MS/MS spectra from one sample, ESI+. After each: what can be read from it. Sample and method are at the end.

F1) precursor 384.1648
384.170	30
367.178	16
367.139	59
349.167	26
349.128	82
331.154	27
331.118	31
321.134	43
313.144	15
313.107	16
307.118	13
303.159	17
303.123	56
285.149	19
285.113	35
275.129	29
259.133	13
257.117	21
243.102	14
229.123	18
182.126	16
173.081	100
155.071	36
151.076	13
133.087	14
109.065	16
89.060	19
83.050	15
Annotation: Ion C18H26NO8+, likely [M+NH4]+ of C18H22O8; structure open. Estimated probability 0.95. It comes off at 266 s.

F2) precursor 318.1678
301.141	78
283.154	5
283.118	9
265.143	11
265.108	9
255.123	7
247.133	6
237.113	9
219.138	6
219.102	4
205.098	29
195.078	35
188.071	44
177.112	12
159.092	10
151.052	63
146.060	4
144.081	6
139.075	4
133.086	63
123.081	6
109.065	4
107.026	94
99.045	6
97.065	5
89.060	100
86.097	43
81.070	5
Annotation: Main product ions: 301.141 C12H26ClO6+, 151.052 C6H12ClO2+, 123.081 C8H11O+, 107.026 C4H8ClO+, 99.045 C5H7O2+, 89.060 C4H9O2+. Composition C12H29ClNO6+; not identified further. Estimated probability 0.92. It comes off at 266 s.

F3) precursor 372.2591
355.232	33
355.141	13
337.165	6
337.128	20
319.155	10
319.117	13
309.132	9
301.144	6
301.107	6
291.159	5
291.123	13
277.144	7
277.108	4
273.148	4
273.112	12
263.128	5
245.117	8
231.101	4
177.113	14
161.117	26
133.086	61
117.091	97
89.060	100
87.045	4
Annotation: Peaks explained: 355.232 C16H35O8+, 177.113 C8H17O4+, 161.117 C8H17O3+, 117.091 C6H13O2+, 89.060 C4H9O2+, 87.045 C4H7O2+. Ion C16H38NO8+, likely [M+NH4]+ of C16H34O8; structure open. Estimated probability 0.99. It comes off at 267 s.
Chance of each structure for C16H34O8 [M+NH4]+: CCOCCOCCOCCOCCOCCOCCOCCO 0.44; none of these 0.56

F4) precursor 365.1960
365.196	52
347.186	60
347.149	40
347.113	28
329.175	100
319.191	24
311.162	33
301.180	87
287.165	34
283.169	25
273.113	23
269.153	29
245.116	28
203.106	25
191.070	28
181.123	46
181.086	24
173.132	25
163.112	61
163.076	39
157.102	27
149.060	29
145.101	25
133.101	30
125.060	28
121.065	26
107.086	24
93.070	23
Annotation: Assigned ions: 329.175 C20H25O4+, 301.180 C19H25O3+. Ion C20H29O6+, likely [M+H]+ of C20H28O6; structure open. Estimated probability 0.82. It comes off at 268 s.

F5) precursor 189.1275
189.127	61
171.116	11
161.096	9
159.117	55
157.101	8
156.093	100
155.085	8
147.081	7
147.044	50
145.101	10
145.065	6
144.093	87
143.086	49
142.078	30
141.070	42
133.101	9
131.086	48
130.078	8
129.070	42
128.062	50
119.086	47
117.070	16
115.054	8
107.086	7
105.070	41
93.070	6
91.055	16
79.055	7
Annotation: Composition C13H17O+; not identified further. Estimated probability 1.00. It comes off at 269 s.

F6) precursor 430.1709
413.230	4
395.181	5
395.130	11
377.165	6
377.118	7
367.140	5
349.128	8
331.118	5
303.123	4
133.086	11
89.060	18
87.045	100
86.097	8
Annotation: Ion C19H28NO10+, likely [M+NH4]+ of C19H24O10; structure open. Estimated probability 0.93. It comes off at 269 s.

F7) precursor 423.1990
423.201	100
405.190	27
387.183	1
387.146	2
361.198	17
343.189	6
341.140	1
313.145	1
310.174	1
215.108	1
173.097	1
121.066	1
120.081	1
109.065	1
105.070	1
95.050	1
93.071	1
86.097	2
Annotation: Ion C20H32NaO8+, likely [M+Na]+ of C20H32O8; structure open. Estimated probability 0.92. It comes off at 271 s.
Chance of each structure for C20H32O8 [M+Na]+: CC(=O)C1CC(O)C2C(O)C1(CC1OC(=O)C(C)(C)C1(O)CCO)CC2(C)O 0.08; CC1CCC2(O)C3(C)CC(=O)OC2(C1O)C1(O)C(C)C(O)(C(C)C)C(O)C31O 0.04; none of these 0.88

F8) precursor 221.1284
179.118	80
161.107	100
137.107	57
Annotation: Ion C12H17N2O2+, likely [M+H]+ of C12H16N2O2; structure open. Estimated probability 1.00. It comes off at 274 s.
Chance of each structure for C12H16N2O2 [M+H]+: N-(2-acetamido-4,5-dimethylphenyl)acetamide, CC(=O)Nc1cc(C)c(C)cc1NC(C)=O 0.30; none of these 0.70

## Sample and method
Source given for the study: environmental samples
MS platform: Q Exactive
Material: seawater dissolved organic matter
Method: IODA acquisition, positive mode
Dataset: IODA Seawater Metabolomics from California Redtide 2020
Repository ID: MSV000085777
